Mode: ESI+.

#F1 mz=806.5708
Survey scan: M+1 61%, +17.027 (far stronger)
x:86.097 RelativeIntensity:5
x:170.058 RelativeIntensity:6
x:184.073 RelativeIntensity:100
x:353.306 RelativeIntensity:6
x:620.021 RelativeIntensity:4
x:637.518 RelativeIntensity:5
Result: Level 3: PC 38:6 | C46H80NO8P | [M+H]+. Elutes at 661 s. Energy setting: 30.
Peak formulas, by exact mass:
  m/z 637.518 C42H69O4+
  m/z 184.073 C5H15NO4P+
  m/z 170.058 C4H13NO4P+
  m/z 86.097 C5H12N+

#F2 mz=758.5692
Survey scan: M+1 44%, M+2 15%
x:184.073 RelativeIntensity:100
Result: Lipid PC 34:2 (C42H80NO8P, [M+H]+); chains and positions are not fixed. Elutes at 663 s. Energy setting: 30.
Peak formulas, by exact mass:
  m/z 184.073 C5H15NO4P+

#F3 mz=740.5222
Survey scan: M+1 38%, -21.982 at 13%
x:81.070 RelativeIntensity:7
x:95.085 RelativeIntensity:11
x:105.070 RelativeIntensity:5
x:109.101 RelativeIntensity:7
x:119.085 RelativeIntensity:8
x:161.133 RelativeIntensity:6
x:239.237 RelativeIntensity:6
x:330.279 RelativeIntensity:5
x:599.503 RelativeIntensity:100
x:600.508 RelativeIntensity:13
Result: phosphatidylethanolamine; PE 36:4; C41H74NO8P; [M+H]+. Sum composition; the individual chains are not resolved. Elutes at 663 s. Energy setting: 30.
Peak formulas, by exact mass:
  m/z 599.503 C39H67O4+
  m/z 330.279 C22H36NO+
  m/z 239.237 C16H31O+
  m/z 161.133 C12H17+
  m/z 119.085 C9H11+
  m/z 109.101 C8H13+
  m/z 105.070 C8H9+
  m/z 95.085 C7H11+
  m/z 81.070 C6H9+

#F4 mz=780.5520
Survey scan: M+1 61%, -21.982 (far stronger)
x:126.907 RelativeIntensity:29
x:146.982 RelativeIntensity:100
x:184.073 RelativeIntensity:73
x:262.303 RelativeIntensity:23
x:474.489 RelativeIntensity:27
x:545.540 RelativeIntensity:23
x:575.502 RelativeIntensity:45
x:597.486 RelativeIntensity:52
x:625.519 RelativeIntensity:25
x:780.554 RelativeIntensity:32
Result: Lipid PC 34:2 (C42H80NO8P, [M+Na]+); chains and positions are not fixed. This ion alone may not settle the call. Elutes at 663 s. Energy setting: 30.
Peak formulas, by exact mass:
  m/z 780.554 C42H80NNaO8P+ precursor
  m/z 625.519 C41H69O4+
  m/z 575.502 C37H67O4+
  m/z 146.982 C2H5NaO4P+

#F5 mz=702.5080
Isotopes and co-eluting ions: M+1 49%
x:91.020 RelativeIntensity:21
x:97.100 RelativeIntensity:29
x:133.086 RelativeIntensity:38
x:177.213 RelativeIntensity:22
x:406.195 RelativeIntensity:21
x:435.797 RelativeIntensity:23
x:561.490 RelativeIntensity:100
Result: Lipid: PE 33:2 (C38H72NO8P, [M+H]+). Elutes at 663 s. Energy setting: 30.
Peak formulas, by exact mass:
  m/z 97.100 C7H13+

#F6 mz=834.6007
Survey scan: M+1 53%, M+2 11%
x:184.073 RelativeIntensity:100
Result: Lipid PC 40:6 (C48H84NO8P, [M+H]+); chains and positions are not fixed. Elutes at 664 s. Energy setting: 30.
Peak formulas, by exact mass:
  m/z 184.073 C5H15NO4P+

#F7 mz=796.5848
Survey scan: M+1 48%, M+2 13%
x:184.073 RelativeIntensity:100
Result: Ion formula probably C45H83NO8P+. Elutes at 666 s. Energy setting: 30.
Peak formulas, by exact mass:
  m/z 184.073 C5H15NO4P+

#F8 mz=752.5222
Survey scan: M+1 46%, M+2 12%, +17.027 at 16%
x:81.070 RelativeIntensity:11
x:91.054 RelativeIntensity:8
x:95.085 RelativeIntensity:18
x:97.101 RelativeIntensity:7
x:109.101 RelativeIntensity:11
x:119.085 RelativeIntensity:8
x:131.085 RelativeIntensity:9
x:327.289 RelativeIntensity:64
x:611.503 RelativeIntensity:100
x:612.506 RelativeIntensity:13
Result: PE 37:5, C42H74NO8P, [M+H]+; phosphatidylethanolamine by its class-specific fragments. Only the total of carbons and double bonds is known. Elutes at 667 s. Energy setting: 30.
Peak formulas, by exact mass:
  m/z 611.503 C40H67O4+
  m/z 327.289 C20H39O3+
  m/z 131.085 C10H11+
  m/z 119.085 C9H11+
  m/z 109.101 C8H13+
  m/z 97.101 C7H13+
  m/z 95.085 C7H11+
  m/z 91.054 C7H7+
  m/z 81.070 C6H9+

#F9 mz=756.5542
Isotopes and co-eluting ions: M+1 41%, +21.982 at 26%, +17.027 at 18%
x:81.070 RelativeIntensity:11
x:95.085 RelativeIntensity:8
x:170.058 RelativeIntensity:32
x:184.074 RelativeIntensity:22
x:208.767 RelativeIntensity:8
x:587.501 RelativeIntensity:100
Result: C42H79NO8P+; most likely C42H78NO8P as [M+H]+. No structure assigned. Elutes at 667 s. Energy setting: 30.
Peak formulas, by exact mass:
  m/z 587.501 C38H67O4+
  m/z 184.074 C5H15NO4P+
  m/z 170.058 C4H13NO4P+
  m/z 95.085 C7H11+
  m/z 81.070 C6H9+

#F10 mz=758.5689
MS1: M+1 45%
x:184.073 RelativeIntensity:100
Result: Lipid PC 34:2 (C42H80NO8P, [M+H]+); chains and positions are not fixed. Elutes at 669 s. Energy setting: 30.
Peak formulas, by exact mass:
  m/z 184.073 C5H15NO4P+

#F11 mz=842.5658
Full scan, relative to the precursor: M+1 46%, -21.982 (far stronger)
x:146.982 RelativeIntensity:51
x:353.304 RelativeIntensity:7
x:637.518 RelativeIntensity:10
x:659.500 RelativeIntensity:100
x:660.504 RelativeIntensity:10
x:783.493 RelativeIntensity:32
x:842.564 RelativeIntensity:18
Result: C47H82NNaO8P+; most likely C47H82NO8P as [M+Na]+. No structure assigned. Class: Glycerophospholipids. Elutes at 669 s. Energy setting: 30.
Peak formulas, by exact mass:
  m/z 842.564 C47H82NNaO8P+ precursor
  m/z 783.493 C44H73NaO8P+ (loss of C3H9N)
  m/z 637.518 C42H69O4+
  m/z 353.304 C22H41O3+
  m/z 146.982 C2H5NaO4P+

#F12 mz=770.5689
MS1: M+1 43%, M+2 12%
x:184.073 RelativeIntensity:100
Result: C43H81NO8P+; most likely C43H80NO8P as [M+H]+. No structure assigned. Elutes at 669 s. Energy setting: 30.
Peak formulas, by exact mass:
  m/z 184.073 C5H15NO4P+

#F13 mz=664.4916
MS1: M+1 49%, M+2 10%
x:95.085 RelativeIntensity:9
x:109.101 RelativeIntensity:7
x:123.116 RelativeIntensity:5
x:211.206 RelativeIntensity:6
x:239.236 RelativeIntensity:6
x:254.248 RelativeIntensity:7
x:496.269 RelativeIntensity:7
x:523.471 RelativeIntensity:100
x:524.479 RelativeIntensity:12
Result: Level 3: PE 30:0 | C35H70NO8P | [M+H]+. Only the total of carbons and double bonds is known. Elutes at 669 s. Energy setting: 30.
Peak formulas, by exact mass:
  m/z 523.471 C33H63O4+
  m/z 254.248 C16H32NO+
  m/z 239.236 C16H31O+
  m/z 123.116 C9H15+
  m/z 109.101 C8H13+
  m/z 95.085 C7H11+

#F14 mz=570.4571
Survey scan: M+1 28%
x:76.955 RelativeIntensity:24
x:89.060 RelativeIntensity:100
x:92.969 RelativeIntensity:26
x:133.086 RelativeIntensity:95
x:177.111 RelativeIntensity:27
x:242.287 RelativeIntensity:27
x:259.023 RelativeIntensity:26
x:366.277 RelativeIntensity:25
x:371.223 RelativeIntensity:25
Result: C29H64NO9+; most likely C29H60O9 as [M+NH4]+. No structure assigned. Elutes at 669 s. Energy setting: 30.
Peak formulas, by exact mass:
  m/z 177.111 C8H17O4+
  m/z 133.086 C6H13O3+
  m/z 89.060 C4H9O2+
Candidates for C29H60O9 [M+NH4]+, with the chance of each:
  CCCCCCCCCCCC(C)OCCOCCOCCOCCOCCOCCOCCOCCO (0.26)
  CCCCCCCCCCCCCOCCOCCOCCOCCOCCOCCOCCOCCO (0.14)
  CCCCCCCCCCC(CC)OCCOCCOCCOCCOCCOCCOCCOCCO (in silico) (0.04)
  CCCCCCC(CCCCCC)OCCOCCOCCOCCOCCOCCOCCOCCO (in silico) (0.03)
  something else (0.53)

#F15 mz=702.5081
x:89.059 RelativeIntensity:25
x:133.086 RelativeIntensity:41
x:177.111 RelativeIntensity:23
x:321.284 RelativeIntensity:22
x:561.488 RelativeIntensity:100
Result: PE 33:2, C38H72NO8P, [M+H]+; phosphatidylethanolamine by its class-specific fragments. Sum composition; the individual chains are not resolved. Elutes at 670 s. Energy setting: 30.
Peak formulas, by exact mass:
  m/z 561.488 C36H65O4+

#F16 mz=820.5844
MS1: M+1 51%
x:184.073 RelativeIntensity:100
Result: C47H83NO8P+; most likely C47H82NO8P as [M+H]+. No structure assigned. Class: Glycerophospholipids. Elutes at 670 s. Energy setting: 30.
Peak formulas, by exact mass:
  m/z 184.073 C5H15NO4P+

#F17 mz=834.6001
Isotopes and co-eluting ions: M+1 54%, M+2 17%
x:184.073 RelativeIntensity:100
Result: Lipid PC 40:6 (C48H84NO8P, [M+H]+); chains and positions are not fixed. Elutes at 670 s. Energy setting: 30.
Peak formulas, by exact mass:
  m/z 184.073 C5H15NO4P+

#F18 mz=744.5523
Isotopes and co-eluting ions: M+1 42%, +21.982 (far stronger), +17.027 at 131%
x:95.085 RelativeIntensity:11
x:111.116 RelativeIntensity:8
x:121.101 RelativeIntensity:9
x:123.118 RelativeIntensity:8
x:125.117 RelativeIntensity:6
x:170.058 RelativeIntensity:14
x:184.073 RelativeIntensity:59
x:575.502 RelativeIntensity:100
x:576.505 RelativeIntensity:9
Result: The ion is C41H79NO8P+. Class: Glycerophospholipids. Elutes at 671 s. Energy setting: 30.
Peak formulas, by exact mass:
  m/z 575.502 C37H67O4+
  m/z 184.073 C5H15NO4P+
  m/z 121.101 C9H13+
  m/z 111.116 C8H15+
  m/z 95.085 C7H11+

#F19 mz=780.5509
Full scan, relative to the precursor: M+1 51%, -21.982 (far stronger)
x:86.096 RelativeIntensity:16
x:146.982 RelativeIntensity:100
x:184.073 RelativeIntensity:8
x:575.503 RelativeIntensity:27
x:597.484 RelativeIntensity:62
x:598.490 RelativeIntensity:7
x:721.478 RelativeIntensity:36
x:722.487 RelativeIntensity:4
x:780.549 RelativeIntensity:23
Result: C42H80NNaO8P+; most likely C42H80NO8P as [M+Na]+. No structure assigned. Elutes at 672 s. Energy setting: 30.
Peak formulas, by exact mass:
  m/z 780.549 C42H80NNaO8P+ precursor
  m/z 721.478 C39H71NaO8P+ (loss of C3H9N)
  m/z 575.503 C37H67O4+
  m/z 146.982 C2H5NaO4P+
  m/z 86.096 C5H12N+

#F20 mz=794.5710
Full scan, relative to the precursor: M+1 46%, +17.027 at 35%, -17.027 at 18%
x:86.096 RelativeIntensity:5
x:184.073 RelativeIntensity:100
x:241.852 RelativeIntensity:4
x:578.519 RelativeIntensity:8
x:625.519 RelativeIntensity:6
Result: The ion is C45H81NO8P+. Elutes at 672 s. Energy setting: 30.
Peak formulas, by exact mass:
  m/z 625.519 C41H69O4+
  m/z 184.073 C5H15NO4P+
  m/z 86.096 C5H12N+

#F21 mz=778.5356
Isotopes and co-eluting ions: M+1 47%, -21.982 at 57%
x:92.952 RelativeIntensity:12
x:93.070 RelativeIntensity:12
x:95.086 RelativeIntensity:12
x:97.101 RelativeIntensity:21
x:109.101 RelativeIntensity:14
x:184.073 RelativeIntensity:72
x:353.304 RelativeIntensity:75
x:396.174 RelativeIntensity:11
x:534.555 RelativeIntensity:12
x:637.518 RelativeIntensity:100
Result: The ion is C44H77NO8P+. Elutes at 673 s. Energy setting: 30.
Peak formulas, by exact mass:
  m/z 637.518 C42H69O4+
  m/z 353.304 C22H41O3+
  m/z 184.073 C5H15NO4P+
  m/z 109.101 C8H13+
  m/z 97.101 C7H13+
  m/z 95.086 C7H11+
  m/z 93.070 C7H9+

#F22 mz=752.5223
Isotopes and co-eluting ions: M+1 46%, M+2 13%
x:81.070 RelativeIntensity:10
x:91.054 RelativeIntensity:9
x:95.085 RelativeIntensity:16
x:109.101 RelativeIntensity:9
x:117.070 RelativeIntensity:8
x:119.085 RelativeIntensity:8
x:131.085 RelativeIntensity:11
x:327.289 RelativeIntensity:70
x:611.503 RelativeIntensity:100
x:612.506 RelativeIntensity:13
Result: PE 37:5, C42H74NO8P, [M+H]+; phosphatidylethanolamine by its class-specific fragments. Elutes at 673 s. Energy setting: 30.
Peak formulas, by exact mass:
  m/z 611.503 C40H67O4+
  m/z 327.289 C20H39O3+
  m/z 131.085 C10H11+
  m/z 119.085 C9H11+
  m/z 117.070 C9H9+
  m/z 109.101 C8H13+
  m/z 95.085 C7H11+
  m/z 91.054 C7H7+
  m/z 81.070 C6H9+

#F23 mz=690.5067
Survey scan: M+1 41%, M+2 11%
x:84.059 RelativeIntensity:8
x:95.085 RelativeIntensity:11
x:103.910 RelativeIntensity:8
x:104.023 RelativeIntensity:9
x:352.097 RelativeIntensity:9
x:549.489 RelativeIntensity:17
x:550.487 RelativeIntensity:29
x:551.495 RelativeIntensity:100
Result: The ion is C37H73NO8P+. Class: Glycerophospholipids. Elutes at 674 s. Energy setting: 30.
Peak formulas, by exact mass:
  m/z 95.085 C7H11+

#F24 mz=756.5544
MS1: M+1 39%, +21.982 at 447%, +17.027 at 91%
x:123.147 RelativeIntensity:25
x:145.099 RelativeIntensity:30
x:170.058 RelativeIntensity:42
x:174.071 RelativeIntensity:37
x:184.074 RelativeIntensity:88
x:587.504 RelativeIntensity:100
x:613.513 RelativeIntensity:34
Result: Fragments are those of a phosphatidylcholine. Mass fits PC 34:3, C42H78NO8P, as [M+H]+. Sum composition; the individual chains are not resolved. Elutes at 674 s. Energy setting: 30.
Peak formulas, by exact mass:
  m/z 587.504 C38H67O4+
  m/z 170.058 C4H13NO4P+

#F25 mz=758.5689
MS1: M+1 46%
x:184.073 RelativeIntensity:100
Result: Lipid PC 34:2 (C42H80NO8P, [M+H]+); chains and positions are not fixed. Elutes at 675 s. Energy setting: 30.
Peak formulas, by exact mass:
  m/z 184.073 C5H15NO4P+

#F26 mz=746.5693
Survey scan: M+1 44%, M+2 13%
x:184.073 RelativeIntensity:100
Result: Lipid PC 33:1 (C41H80NO8P, [M+H]+); chains and positions are not fixed. Elutes at 675 s. Energy setting: 30.
Peak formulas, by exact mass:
  m/z 184.073 C5H15NO4P+

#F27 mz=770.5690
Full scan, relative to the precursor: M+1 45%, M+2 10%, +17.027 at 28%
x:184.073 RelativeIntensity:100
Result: C43H81NO8P+; most likely C43H80NO8P as [M+H]+. No structure assigned. Class: Glycerophospholipids. Elutes at 675 s. Energy setting: 30.
Peak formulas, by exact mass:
  m/z 184.073 C5H15NO4P+

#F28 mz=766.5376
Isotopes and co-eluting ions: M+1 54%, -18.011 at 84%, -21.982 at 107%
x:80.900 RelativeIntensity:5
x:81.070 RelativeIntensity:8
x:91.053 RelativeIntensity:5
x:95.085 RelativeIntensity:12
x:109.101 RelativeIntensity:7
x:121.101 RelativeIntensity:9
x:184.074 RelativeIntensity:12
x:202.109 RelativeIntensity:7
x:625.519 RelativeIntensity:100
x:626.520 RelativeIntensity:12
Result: The ion is C43H77NO8P+. Elutes at 675 s. Energy setting: 30.
Peak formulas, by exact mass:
  m/z 625.519 C41H69O4+
  m/z 184.074 C5H15NO4P+
  m/z 121.101 C9H13+
  m/z 109.101 C8H13+
  m/z 95.085 C7H11+
  m/z 91.053 C7H7+
  m/z 81.070 C6H9+

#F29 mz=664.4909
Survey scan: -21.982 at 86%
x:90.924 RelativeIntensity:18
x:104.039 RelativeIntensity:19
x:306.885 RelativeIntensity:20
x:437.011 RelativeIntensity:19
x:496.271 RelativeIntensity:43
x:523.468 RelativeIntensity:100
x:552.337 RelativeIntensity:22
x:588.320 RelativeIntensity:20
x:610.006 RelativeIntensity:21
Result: PE 30:0, C35H70NO8P, [M+H]+; phosphatidylethanolamine by its class-specific fragments. Only the total of carbons and double bonds is known. Elutes at 675 s. Energy setting: 30.

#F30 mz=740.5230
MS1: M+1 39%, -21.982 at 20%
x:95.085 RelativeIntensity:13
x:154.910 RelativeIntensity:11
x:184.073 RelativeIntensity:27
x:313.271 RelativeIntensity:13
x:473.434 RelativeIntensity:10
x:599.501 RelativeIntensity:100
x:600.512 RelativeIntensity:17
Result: The ion is C41H75NO8P+. Elutes at 675 s. Energy setting: 30.
Peak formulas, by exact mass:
  m/z 600.512 C35H71NO4P+
  m/z 599.501 C39H67O4+
  m/z 473.434 C32H57O2+
  m/z 184.073 C5H15NO4P+
  m/z 95.085 C7H11+

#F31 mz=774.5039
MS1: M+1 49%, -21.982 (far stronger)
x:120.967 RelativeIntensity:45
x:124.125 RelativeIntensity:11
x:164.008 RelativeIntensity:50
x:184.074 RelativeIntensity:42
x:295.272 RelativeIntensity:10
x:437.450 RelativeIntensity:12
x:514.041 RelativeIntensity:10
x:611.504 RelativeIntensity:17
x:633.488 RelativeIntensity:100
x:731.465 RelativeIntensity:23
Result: The ion is C42H74NNaO8P+. Elutes at 675 s. Energy setting: 30.
Peak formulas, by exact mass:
  m/z 633.488 C38H68NO4P+•
  m/z 164.008 C2H8NNaO4P+

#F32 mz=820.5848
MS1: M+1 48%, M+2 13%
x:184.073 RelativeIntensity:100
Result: C47H83NO8P+; most likely C47H82NO8P as [M+H]+. No structure assigned. Elutes at 676 s. Energy setting: 30.
Peak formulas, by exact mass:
  m/z 184.073 C5H15NO4P+

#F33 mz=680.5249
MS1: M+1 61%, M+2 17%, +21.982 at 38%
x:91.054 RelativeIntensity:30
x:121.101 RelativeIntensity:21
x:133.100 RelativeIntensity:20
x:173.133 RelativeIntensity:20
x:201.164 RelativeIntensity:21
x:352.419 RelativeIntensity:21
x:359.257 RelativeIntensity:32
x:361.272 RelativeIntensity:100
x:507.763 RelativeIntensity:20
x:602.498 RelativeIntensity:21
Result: C43H70NO5+; most likely C43H66O5 as [M+NH4]+. No structure assigned. Elutes at 677 s. Energy setting: 30.
Peak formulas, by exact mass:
  m/z 361.272 C23H37O3+
  m/z 359.257 C23H35O3+
  m/z 201.164 C15H21+
  m/z 173.133 C13H17+
  m/z 133.100 C10H13+
  m/z 121.101 C9H13+
  m/z 91.054 C7H7+

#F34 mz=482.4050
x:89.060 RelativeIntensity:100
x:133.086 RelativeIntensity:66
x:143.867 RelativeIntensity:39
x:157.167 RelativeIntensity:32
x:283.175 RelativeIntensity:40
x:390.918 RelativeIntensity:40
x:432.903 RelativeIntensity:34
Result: C25H56NO7+; most likely C25H52O7 as [M+NH4]+. No structure assigned. Elutes at 678 s. Energy setting: 30.
Peak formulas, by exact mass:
  m/z 283.175 C12H27O7+
Candidates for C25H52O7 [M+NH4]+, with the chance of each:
  CCCCCCCCCCCCCOCCOCCOCCOCCOCCOCCO (0.30)
  CCCCCCCCCCCC(C)OCCOCCOCCOCCOCCOCCO (in silico) (0.04)
  CC(C)CCCCCCCCCCOCCOCCOCCOCCOCCOCCO (0.03)
  something else (0.63)

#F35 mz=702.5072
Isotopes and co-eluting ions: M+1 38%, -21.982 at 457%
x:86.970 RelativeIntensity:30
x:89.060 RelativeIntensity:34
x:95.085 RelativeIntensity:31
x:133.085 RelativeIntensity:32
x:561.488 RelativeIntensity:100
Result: The ion is C43H69NNaO5+. This ion alone may not settle the call. Elutes at 679 s. Energy setting: 30.
Peak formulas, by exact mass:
  m/z 561.488 C36H65O4+
  m/z 95.085 C7H11+

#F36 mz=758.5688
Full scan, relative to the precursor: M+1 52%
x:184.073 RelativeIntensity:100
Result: Lipid PC 34:2 (C42H80NO8P, [M+H]+); chains and positions are not fixed. Elutes at 681 s. Energy setting: 30.
Peak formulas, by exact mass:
  m/z 184.073 C5H15NO4P+

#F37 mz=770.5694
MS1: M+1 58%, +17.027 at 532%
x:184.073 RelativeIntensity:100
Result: C43H81NO8P+; most likely C43H80NO8P as [M+H]+. No structure assigned. Class: Glycerophospholipids. Elutes at 681 s. Energy setting: 30.
Peak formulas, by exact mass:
  m/z 184.073 C5H15NO4P+

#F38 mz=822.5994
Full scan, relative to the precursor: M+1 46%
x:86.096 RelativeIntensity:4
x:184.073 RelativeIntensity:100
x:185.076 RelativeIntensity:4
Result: The ion is C47H85NO8P+. Elutes at 681 s. Energy setting: 30.
Peak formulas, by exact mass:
  m/z 184.073 C5H15NO4P+
  m/z 86.096 C5H12N+

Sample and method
Instrument: Thermo Orbitrap ID-X Tribrid
Run type: pooled QC
Method: positive mode lipidomics, C18
Sample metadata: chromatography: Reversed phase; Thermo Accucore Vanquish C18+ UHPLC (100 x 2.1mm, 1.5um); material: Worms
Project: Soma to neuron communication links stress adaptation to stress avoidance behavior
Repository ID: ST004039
